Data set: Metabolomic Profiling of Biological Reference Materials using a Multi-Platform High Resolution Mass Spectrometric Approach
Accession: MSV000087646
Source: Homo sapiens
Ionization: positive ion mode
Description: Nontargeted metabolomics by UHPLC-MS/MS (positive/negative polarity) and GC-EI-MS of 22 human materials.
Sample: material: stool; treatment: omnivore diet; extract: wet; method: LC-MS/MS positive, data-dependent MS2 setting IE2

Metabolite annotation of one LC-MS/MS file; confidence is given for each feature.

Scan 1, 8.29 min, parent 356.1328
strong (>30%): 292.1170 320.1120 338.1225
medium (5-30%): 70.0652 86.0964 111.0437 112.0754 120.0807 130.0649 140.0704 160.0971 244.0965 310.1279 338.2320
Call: C16H22NO8+; most likely C16H21NO8 as [M+H]+. No structure assigned. Likely class: Carboxylic acids and derivatives. (p = 0.94).
Candidates for C16H21NO8 [M+H]+, with the chance of each: COC1C(C(=O)NC(Cc2ccccc2)C(=O)O)OC(O)C(O)C1O (in silico) 10%; COC1C(O)OC(C(=O)NC(Cc2ccccc2)C(=O)O)C(O)C1O (in silico) 3%; other 87%
Fragment ions: m/z 70.0652 C4H8N+; m/z 86.0964 C5H12N+; m/z 111.0437 C6H7O2+; m/z 112.0754 C6H10NO+; m/z 120.0807 C8H10N+; m/z 130.0649 C9H8N+; m/z 140.0704 C7H10NO2+; m/z 160.0971 C7H14NO3+; m/z 244.0965 C14H14NO3+; m/z 292.1170 C15H18NO5+ (CH2O2 + H2O lost); m/z 310.1279 C15H20NO6+ (CH2O2 lost); m/z 320.1120 C16H18NO6+ (2 H2O lost); m/z 338.1225 C16H20NO7+ (H2O lost)

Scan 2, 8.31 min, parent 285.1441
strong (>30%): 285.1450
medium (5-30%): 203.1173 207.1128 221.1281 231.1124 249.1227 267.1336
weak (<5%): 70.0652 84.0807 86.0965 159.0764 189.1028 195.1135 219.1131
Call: C13H21N2O5+; most likely C13H20N2O5 as [M+H]+. No structure assigned. (p = 0.75).
Fragment ions: m/z 70.0652 C4H8N+; m/z 84.0807 C5H10N+; m/z 86.0965 C5H12N+; m/z 159.0764 C6H11N2O3+; m/z 189.1028 C11H13N2O+ (C2H8O4 lost); m/z 203.1173 C12H15N2O+ (CH6O4 lost); m/z 207.1128 C11H15N2O2+ (C2H6O3 lost); m/z 219.1131 C12H15N2O2+ (CH6O3 lost); m/z 221.1281 C12H17N2O2+ (CH2O2 + H2O lost); m/z 231.1124 C13H15N2O2+ (3 H2O lost); m/z 249.1227 C13H17N2O3+ (2 H2O lost); m/z 267.1336 C13H19N2O4+ (H2O lost); m/z 285.1450 precursor

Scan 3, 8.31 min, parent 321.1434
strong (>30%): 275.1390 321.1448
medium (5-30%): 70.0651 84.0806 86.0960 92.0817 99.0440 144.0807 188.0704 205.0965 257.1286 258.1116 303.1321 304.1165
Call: C16H21N2O5+; most likely C16H20N2O5 as [M+H]+. No structure assigned. (p = 0.86).
Fragment ions: m/z 70.0651 C4H8N+; m/z 84.0806 C5H10N+; m/z 86.0960 C5H12N+; m/z 99.0440 C5H7O2+; m/z 144.0807 C10H10N+; m/z 188.0704 C11H10NO2+; m/z 205.0965 C11H13N2O2+; m/z 257.1286 C15H17N2O2+ (CH2O2 + H2O lost); m/z 258.1116 C15H16NO3+ (CH5NO2 lost); m/z 275.1390 C15H19N2O3+ (CH2O2 lost); m/z 304.1165 C16H18NO5+ (NH3 lost); m/z 321.1448 precursor

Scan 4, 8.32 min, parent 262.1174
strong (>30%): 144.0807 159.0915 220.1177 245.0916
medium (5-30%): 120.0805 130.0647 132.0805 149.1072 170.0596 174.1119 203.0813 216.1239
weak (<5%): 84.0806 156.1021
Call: Composition C13H16N3O3+; not identified further. Likely class: Carboxylic acids and derivatives. (p = 1.00).
Fragment ions: m/z 84.0806 C5H10N+; m/z 120.0805 C8H10N+; m/z 130.0647 C9H8N+; m/z 132.0805 C9H10N+; m/z 144.0807 C10H10N+; m/z 149.1072 C9H13N2+; m/z 159.0915 C10H11N2+; m/z 170.0596 C11H8NO+ (C2H8N2O2 lost); m/z 203.0813 C11H11N2O2+ (C2H5NO lost); m/z 245.0916 C13H13N2O3+ (NH3 lost)

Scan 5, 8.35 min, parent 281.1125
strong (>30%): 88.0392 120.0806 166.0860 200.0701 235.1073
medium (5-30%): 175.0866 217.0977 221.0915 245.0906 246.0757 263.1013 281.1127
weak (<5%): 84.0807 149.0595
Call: [M+H]+ of Asp-Phe (C13H16N2O5); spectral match. NC(CC(=O)O)C(=O)NC(Cc1ccccc1)C(=O)O. Class: Organic acids and derivatives / Carboxylic acids and derivatives.
Fragment ions: m/z 88.0392 C3H6NO2+; m/z 120.0806 C8H10N+ phenylalanine immonium; m/z 149.0595 C9H9O2+ (piece *C(Cc1ccccc1)C(=O)O); m/z 166.0860 C9H12NO2+ (piece *NC(Cc1ccccc1)C(=O)O); m/z 175.0866 C10H11N2O+; m/z 200.0701 C12H10NO2+ (CH7NO3 lost); m/z 217.0977 C12H13N2O2+ (CH2O2 + H2O lost); m/z 221.0915 C11H13N2O3+ (piece *C(N)C(=O)NC(Cc1ccccc1)C(=O)O); m/z 235.1073 C12H15N2O3+ (CH2O2 lost); m/z 246.0757 C13H12NO4+ (H2O + NH3 lost); m/z 263.1013 C13H15N2O4+ (H2O lost); m/z 281.1127 precursor

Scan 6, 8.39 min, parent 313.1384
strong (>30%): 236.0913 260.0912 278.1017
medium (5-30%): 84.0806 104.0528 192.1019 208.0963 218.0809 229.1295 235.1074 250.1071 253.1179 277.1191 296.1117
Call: C14H21N2O6+; most likely C14H20N2O6 as [M+H]+. No structure assigned. (p = 0.81).
Fragment ions: m/z 84.0806 C5H10N+; m/z 192.1019 C11H14NO2+; m/z 208.0963 C11H14NO3+; m/z 218.0809 C12H12NO3+ (C2H9NO3 lost); m/z 235.1074 C12H15N2O3+ (C2H6O3 lost); m/z 236.0913 C12H14NO4+ (C2H7NO2 lost); m/z 250.1071 C13H16NO4+ (CH5NO2 lost); m/z 253.1179 C12H17N2O4+ (C2H4O2 lost); m/z 260.0912 C14H14NO4+ (2 H2O + NH3 lost); m/z 278.1017 C14H16NO5+ (H2O + NH3 lost); m/z 296.1117 C14H18NO6+ (NH3 lost)

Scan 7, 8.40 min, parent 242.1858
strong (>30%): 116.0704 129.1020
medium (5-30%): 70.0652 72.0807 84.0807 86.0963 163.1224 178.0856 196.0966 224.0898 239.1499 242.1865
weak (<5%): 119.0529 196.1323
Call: Composition C12H24N3O2+; not identified further. Likely class: Carboxylic acids and derivatives. (p = 0.98).
Candidates, with the chance of each: isoleucyl-lysine, CCC(C)C(N)C(=O)NC(CCCCN)C(=O)O as [M+H-H2O]+ 9%; 3-(4-aminobutyl)-6-(2-methylpropyl)piperazine-2,5-dione, CC(C)CC1NC(=O)C(CCCCN)NC1=O as [M+H]+ 8%; other 83%
Fragment ions: m/z 70.0652 C4H8N+; m/z 72.0807 C4H10N+; m/z 84.0807 C5H10N+; m/z 86.0963 C5H12N+; m/z 116.0704 C5H10NO2+; m/z 129.1020 C6H13N2O+; m/z 163.1224 C10H15N2+ (C2H9NO2 lost); m/z 196.1323 C11H18NO2+ (CH6N2 lost); m/z 242.1865 precursor

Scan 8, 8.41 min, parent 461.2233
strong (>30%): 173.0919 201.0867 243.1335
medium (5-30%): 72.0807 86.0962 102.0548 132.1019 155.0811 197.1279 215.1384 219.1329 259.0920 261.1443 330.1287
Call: C19H33N4O9+; most likely C19H32N4O9 as [M+H]+. No structure assigned. Likely class: Polypeptides. (p = 0.97).
Fragment ions: m/z 72.0807 C4H10N+; m/z 86.0962 C5H12N+; m/z 102.0548 C4H8NO2+; m/z 132.1019 C6H14NO2+; m/z 155.0811 C7H11N2O2+; m/z 173.0919 C7H13N2O3+; m/z 197.1279 C10H17N2O2+; m/z 201.0867 C8H13N2O4+; m/z 215.1384 C10H19N2O3+; m/z 219.1329 C9H19N2O4+; m/z 243.1335 C11H19N2O4+; m/z 259.0920 C10H15N2O6+; m/z 261.1443 C11H21N2O5+; m/z 330.1287 C13H20N3O7+
